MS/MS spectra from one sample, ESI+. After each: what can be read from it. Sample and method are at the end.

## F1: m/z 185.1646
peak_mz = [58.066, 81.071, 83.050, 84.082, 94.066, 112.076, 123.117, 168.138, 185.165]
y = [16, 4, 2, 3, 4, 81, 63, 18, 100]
Ion formula C10H21N2O+; adduct and structure open. Retention 5.1 min. CE 35.
Peaks:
  m/z 58.066 C3H8N+
  m/z 81.071 C6H9+
  m/z 94.066 C6H8N+
  m/z 112.076 C6H10NO+
  m/z 123.117 C9H15+
  m/z 168.138 C10H18NO+
  m/z 185.165 C10H21N2O+ precursor

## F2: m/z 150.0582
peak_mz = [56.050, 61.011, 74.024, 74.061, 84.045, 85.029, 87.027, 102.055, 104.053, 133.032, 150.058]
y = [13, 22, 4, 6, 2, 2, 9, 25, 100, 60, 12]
C5H11NO2S, seen as [M+H]+. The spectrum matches Methionine, CSCCC(N)C(=O)O (MSI level 2). (Carboxylic acids and derivatives). Retention 5.1 min. CE 35.
Peaks:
  m/z 56.050 C3H6N+
  m/z 61.011 C2H5S+
  m/z 74.024 C2H4NO2+
  m/z 74.061 C3H8NO+
  m/z 84.045 C4H6NO+
  m/z 85.029 C4H5O2+
  m/z 87.027 C4H7S+
  m/z 102.055 C4H8NO2+
  m/z 104.053 C4H10NS+
  m/z 133.032 C5H9O2S+
  m/z 150.058 C5H12NO2S+ precursor

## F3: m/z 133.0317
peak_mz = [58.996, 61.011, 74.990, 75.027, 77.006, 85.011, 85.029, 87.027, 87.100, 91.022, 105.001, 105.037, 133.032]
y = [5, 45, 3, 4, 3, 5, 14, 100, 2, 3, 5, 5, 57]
Ion formula C5H9O2S+; adduct and structure open. Class: Lactones. Possibly an in-source product of F2. Retention 5.1 min. CE 35.
Peaks:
  m/z 58.996 C2H3S+
  m/z 61.011 C2H5S+
  m/z 85.011 C4H5S+
  m/z 85.029 C4H5O2+
  m/z 87.027 C4H7S+
  m/z 105.001 C3H5O2S+
  m/z 105.037 C4H9OS+
  m/z 133.032 C5H9O2S+ precursor

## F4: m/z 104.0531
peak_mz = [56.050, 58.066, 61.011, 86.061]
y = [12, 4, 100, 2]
C4H10NS+; most likely C4H9NS as [M+H]+. No structure assigned. Retention 5.2 min. CE 35.
Chance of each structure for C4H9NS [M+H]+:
  CSCCC=N (in silico): 0.17
  1-(methylsulfanylmethyl)aziridine, CSCN1CC1: 0.10
  N-(methylsulfanylmethyl)ethenamine, C=CNCSC: 0.05
  other: 0.68
Peaks:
  m/z 56.050 C3H6N+
  m/z 61.011 C2H5S+

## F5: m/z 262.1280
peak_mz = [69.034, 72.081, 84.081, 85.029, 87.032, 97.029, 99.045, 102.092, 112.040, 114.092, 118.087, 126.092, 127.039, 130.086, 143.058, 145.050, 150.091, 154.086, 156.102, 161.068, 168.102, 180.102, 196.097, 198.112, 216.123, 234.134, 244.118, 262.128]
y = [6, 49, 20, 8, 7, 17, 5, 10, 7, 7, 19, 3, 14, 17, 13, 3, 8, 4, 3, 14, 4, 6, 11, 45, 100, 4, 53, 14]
Ion formula C11H20NO6+; adduct and structure open. Class: Carboxylic acids and derivatives. Retention 5.3 min. CE 35.
Peaks:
  m/z 69.034 C4H5O+
  m/z 72.081 C4H10N+
  m/z 84.081 C5H10N+
  m/z 85.029 C4H5O2+
  m/z 97.029 C5H5O2+
  m/z 99.045 C5H7O2+
  m/z 102.092 C5H12NO+
  m/z 112.040 C5H6NO2+
  m/z 114.092 C6H12NO+
  m/z 118.087 C5H12NO2+
  m/z 127.039 C6H7O3+
  m/z 130.086 C6H12NO2+
  m/z 150.091 C9H12NO+
  m/z 154.086 C8H12NO2+
  m/z 168.102 C9H14NO2+
  m/z 180.102 C10H14NO2+
  m/z 196.097 C10H14NO3+
  m/z 198.112 C10H16NO3+
  m/z 216.123 C10H18NO4+
  m/z 234.134 C10H20NO5+
  m/z 244.118 C11H18NO5+
  m/z 262.128 C11H20NO6+ precursor

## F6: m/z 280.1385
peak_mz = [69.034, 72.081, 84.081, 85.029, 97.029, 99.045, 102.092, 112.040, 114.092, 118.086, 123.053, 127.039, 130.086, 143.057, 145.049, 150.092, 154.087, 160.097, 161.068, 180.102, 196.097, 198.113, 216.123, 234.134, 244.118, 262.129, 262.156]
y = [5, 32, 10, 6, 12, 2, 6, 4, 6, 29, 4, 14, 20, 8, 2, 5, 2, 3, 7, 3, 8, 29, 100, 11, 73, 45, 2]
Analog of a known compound (CC(C)(C)C(N)C(=O)OCC(=O)C(O)C(O)C(O)CO); mass difference -14.0157, -CH2. Formula C11H21NO7, [M+H]+. Most simply one CH2 fewer (demethylated form or lower homolog), position undetermined. Treat the relationship as a lead only. Retention 5.3 min. CE 35.
Peaks:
  m/z 72.081 C4H10N+
  m/z 84.081 C5H10N+
  m/z 85.029 C4H5O2+
  m/z 97.029 C5H5O2+
  m/z 102.092 C5H12NO+
  m/z 114.092 C6H12NO+
  m/z 118.086 C5H12NO2+
  m/z 130.086 C6H12NO2+
  m/z 150.092 C9H12NO+
  m/z 154.087 C8H12NO2+
  m/z 196.097 C10H14NO3+
  m/z 198.113 C10H16NO3+
  m/z 216.123 C10H18NO4+
  m/z 234.134 C10H20NO5+
  m/z 244.118 C11H18NO5+
  m/z 262.129 C11H20NO6+

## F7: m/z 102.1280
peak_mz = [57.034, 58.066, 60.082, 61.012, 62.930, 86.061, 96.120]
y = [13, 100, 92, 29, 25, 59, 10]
Ion formula C6H16N+; adduct and structure open. Retention 5.6 min. CE 35.
Peaks:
  m/z 58.066 C3H8N+
  m/z 60.082 C3H10N+

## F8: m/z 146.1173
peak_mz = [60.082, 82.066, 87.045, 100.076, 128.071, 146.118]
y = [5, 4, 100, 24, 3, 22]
Ion formula C7H16NO2+; adduct and structure open. Retention 5.8 min. CE 35.
Chance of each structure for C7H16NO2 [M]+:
  Acetylcholine, CC(=O)OCC[N+](C)(C)C: 0.41
  Deoxycarnitine, C[N+](C)(C)CCCC(=O)O: 0.13
  other: 0.46
Peaks:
  m/z 60.082 C3H10N+
  m/z 87.045 C4H7O2+
  m/z 100.076 C5H10NO+
  m/z 146.118 C7H16NO2+ precursor

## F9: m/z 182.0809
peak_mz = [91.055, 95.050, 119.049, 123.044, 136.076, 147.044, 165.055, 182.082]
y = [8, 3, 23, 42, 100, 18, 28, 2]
Level 2: Tyrosine | C9H11NO3 | [M+H]+ | NC(Cc1ccc(O)cc1)C(=O)O. (Organic acids and derivatives > Carboxylic acids and derivatives). Retention 5.8 min. CE 35.
Peaks:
  m/z 91.055 C7H7+
  m/z 95.050 C6H7O+
  m/z 119.049 C8H7O+
  m/z 123.044 C7H7O2+
  m/z 136.076 C8H10NO+
  m/z 147.044 C9H7O2+
  m/z 165.055 C9H9O3+
  m/z 182.082 C9H12NO3+ precursor

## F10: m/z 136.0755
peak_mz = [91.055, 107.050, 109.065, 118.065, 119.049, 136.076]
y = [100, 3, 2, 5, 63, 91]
Ion formula C8H10NO+; adduct and structure open. Possibly formed in the source. Retention 5.9 min. CE 35.
Peaks:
  m/z 91.055 C7H7+
  m/z 118.065 C8H8N+
  m/z 119.049 C8H7O+
  m/z 136.076 C8H10NO+ precursor

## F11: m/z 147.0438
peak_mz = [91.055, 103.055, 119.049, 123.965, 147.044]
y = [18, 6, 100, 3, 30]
Ion formula C9H7O2+; adduct and structure open. Retention 6.0 min. CE 35.
Peaks:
  m/z 91.055 C7H7+
  m/z 103.055 C8H7+
  m/z 119.049 C8H7O+
  m/z 147.044 C9H7O2+ precursor

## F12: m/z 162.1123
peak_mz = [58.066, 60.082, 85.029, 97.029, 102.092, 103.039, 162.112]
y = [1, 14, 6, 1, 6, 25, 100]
Ion formula C7H16NO3+; adduct and structure open. Retention 6.0 min. CE 35.
Peaks:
  m/z 60.082 C3H10N+
  m/z 85.029 C4H5O2+
  m/z 102.092 C5H12NO+
  m/z 103.039 C4H7O3+
  m/z 162.112 C7H16NO3+ precursor

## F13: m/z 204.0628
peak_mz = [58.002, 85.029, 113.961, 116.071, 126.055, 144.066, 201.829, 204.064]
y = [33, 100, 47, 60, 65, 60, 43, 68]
Ion formula C9H11NNaO3+; adduct and structure open. Another ion of the same compound would help confirm this. Retention 6.0 min. CE 35.
Peaks:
  m/z 85.029 C4H5O2+
  m/z 116.071 C5H10NO2+
  m/z 126.055 C6H8NO2+
  m/z 144.066 C6H10NO3+
  m/z 204.064 C9H11NNaO3+ precursor

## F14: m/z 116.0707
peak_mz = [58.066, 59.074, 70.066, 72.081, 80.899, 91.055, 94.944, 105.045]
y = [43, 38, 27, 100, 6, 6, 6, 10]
Ion formula C5H10NO2+; adduct and structure open. Possibly formed in the source. Retention 6.1 min. CE 35.
Peaks:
  m/z 58.066 C3H8N+
  m/z 70.066 C4H8N+
  m/z 72.081 C4H10N+

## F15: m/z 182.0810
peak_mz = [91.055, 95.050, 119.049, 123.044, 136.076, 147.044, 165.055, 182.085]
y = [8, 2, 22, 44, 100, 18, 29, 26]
Level 2: Tyrosine | C9H11NO3 | [M+H]+ | NC(Cc1ccc(O)cc1)C(=O)O. Compound class: Carboxylic acids and derivatives. Retention 6.2 min. CE 35.
Peaks:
  m/z 91.055 C7H7+
  m/z 95.050 C6H7O+
  m/z 119.049 C8H7O+
  m/z 123.044 C7H7O2+
  m/z 136.076 C8H10NO+
  m/z 147.044 C9H7O2+
  m/z 165.055 C9H9O3+

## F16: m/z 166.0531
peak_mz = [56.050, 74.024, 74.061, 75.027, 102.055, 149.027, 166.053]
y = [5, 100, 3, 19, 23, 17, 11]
Putatively Methionine sulfoxide (C5H11NO3S, [M+H]+): CS(=O)CCC(N)C(=O)O. Belongs to Organic acids and derivatives / Carboxylic acids and derivatives. Retention 6.3 min. CE 35.
Peaks:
  m/z 56.050 C3H6N+
  m/z 74.024 C2H4NO2+
  m/z 74.061 C3H8NO+
  m/z 102.055 C4H8NO2+
  m/z 149.027 C5H9O3S+
  m/z 166.053 C5H12NO3S+ precursor

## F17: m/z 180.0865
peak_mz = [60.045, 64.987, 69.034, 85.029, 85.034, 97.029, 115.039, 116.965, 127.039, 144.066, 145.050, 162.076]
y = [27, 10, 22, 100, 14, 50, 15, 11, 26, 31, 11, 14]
C6H14NO5+; most likely C6H13NO5 as [M+H]+. No structure assigned. Class: Organooxygen compounds. Retention 6.4 min. CE 35.
Chance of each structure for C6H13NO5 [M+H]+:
  2-amino-6-(hydroxymethyl)oxane-3,4,5-triol, NC1OC(CO)C(O)C(O)C1O: 0.50
  2-amino-5-[(1R)-1,2-dihydroxyethyl]oxolane-3,4-diol, NC1OC(C(O)CO)C(O)C1O: 0.06
  6-(aminomethyl)oxane-2,3,4,5-tetrol, NCC1OC(O)C(O)C(O)C1O: 0.06
  3-amino-3-deoxy-glucopyranose, NC1C(O)C(O)OC(CO)C1O: 0.03
  other: 0.35
Peaks:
  m/z 60.045 C2H6NO+
  m/z 64.987 HO4+
  m/z 69.034 C4H5O+
  m/z 85.029 C4H5O2+
  m/z 97.029 C5H5O2+
  m/z 115.039 C5H7O3+
  m/z 127.039 C6H7O3+
  m/z 144.066 C6H10NO3+
  m/z 145.050 C6H9O4+
  m/z 162.076 C6H12NO4+

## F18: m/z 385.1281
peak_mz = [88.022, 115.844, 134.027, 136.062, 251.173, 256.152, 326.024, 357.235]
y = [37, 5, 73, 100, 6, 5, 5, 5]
C14H20N6O5S, seen as [M+H]+; assigned to S-adenosylhomocysteine, Nc1ncnc2c1ncn2C1OC(CSCCC(N)C(=O)O)C(O)C1O. Class: 5'-deoxyribonucleosides. Retention 6.4 min. CE 40.
Chance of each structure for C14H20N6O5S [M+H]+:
  S-adenosylhomocysteine, Nc1ncnc2c1ncn2C1OC(CSCCC(N)C(=O)O)C(O)C1O: 0.90
  other: 0.10
Peaks:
  m/z 88.022 C3H6NS+
  m/z 134.027 C4H8NO2S+

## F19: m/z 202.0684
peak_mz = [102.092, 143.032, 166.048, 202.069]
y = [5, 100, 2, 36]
Ion formula C6H13NNaO5+; adduct and structure open. Retention 6.4 min. CE 35.
Chance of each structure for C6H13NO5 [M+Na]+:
  Glucosamine, NC1C(O)OC(CO)C(O)C1O: 0.11
  other: 0.89
Peaks:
  m/z 143.032 C4H8NaO4+
  m/z 202.069 C6H13NNaO5+ precursor

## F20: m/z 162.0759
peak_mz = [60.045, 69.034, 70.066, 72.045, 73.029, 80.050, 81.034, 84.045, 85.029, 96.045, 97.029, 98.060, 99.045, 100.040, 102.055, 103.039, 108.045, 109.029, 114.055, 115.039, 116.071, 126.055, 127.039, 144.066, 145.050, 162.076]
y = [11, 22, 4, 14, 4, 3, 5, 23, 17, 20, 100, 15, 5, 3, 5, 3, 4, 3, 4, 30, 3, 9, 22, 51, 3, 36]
Ion formula C6H12NO4+; adduct and structure open. Retention 6.5 min. CE 35.
Peaks:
  m/z 60.045 C2H6NO+
  m/z 69.034 C4H5O+
  m/z 70.066 C4H8N+
  m/z 72.045 C3H6NO+
  m/z 81.034 C5H5O+
  m/z 84.045 C4H6NO+
  m/z 85.029 C4H5O2+
  m/z 96.045 C5H6NO+
  m/z 97.029 C5H5O2+
  m/z 98.060 C5H8NO+
  m/z 99.045 C5H7O2+
  m/z 102.055 C4H8NO2+
  m/z 108.045 C6H6NO+
  m/z 114.055 C5H8NO2+
  m/z 115.039 C5H7O3+
  m/z 126.055 C6H8NO2+
  m/z 127.039 C6H7O3+
  m/z 144.066 C6H10NO3+
  m/z 162.076 C6H12NO4+ precursor

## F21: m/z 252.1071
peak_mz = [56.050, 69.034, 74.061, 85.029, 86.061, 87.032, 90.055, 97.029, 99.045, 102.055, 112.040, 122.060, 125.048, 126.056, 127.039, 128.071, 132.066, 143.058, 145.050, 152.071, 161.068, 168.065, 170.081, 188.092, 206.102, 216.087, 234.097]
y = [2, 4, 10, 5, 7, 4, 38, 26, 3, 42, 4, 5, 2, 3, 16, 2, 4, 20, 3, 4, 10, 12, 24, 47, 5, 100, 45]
C9H18NO7+; most likely C9H17NO7 as [M+H]+. No structure assigned. Class: Carboxylic acids and derivatives. Retention 6.8 min. CE 35.
Chance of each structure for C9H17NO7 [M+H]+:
  N-(1-Deoxy-1-fructosyl)alanine, CC(NCC1(O)OC(CO)C(O)C1O)C(=O)O: 0.17
  N-(1-deoxy-fructopyranos-1-yl)-alanine betaine, CC(NCC1(O)OCC(O)C(O)C1O)C(=O)O: 0.11
  CC(NCC(=O)C(O)C(O)C(O)CO)C(=O)O: 0.06
  CC(NC(C=O)C(O)C(O)C(O)CO)C(=O)O: 0.04
  CC(NC1(CO)OCC(O)C(O)C1O)C(=O)O: 0.04
  other: 0.58
Peaks:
  m/z 69.034 C4H5O+
  m/z 74.061 C3H8NO+
  m/z 85.029 C4H5O2+
  m/z 86.061 C4H8NO+
  m/z 90.055 C3H8NO2+
  m/z 97.029 C5H5O2+
  m/z 102.055 C4H8NO2+
  m/z 112.040 C5H6NO2+
  m/z 122.060 C7H8NO+
  m/z 127.039 C6H7O3+
  m/z 132.066 C5H10NO3+
  m/z 168.065 C8H10NO3+
  m/z 170.081 C8H12NO3+
  m/z 188.092 C8H14NO4+
  m/z 206.102 C8H16NO5+
  m/z 216.087 C9H14NO5+
  m/z 234.097 C9H16NO6+

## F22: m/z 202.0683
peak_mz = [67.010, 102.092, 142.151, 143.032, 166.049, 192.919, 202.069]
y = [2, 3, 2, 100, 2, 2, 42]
C6H13NNaO5+; most likely C6H13NO5 as [M+Na]+. No structure assigned. Class: Organooxygen compounds. Retention 6.9 min. CE 35.
Chance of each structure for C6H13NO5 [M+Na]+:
  Glucosamine, NC1C(O)OC(CO)C(O)C1O: 0.30
  2-amino-3,4,5,6-tetrahydroxyhexanal, NC(C=O)C(O)C(O)C(O)CO: 0.10
  6-iminohexane-1,2,3,4,5-pentol, N=CC(O)C(O)C(O)C(O)CO: 0.03
  other: 0.57
Peaks:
  m/z 143.032 C4H8NaO4+
  m/z 202.069 C6H13NNaO5+ precursor

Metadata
Source: Homo sapiens
MS platform: Thermo Q Exactive Orbitrap
Study design: Primary NK cells from human blood and mouse spleen were profiled by metabolomics either freshly isolated or after 3 days of IL-2/IL-15 culture. The design compares naive and cytokine-activated NK cells.
Treatment: IL-2 and IL-15 stimulation
Material: primary NK cells from blood
Time: day 3
Data set: Primary human and mouse NK cell metabolomics
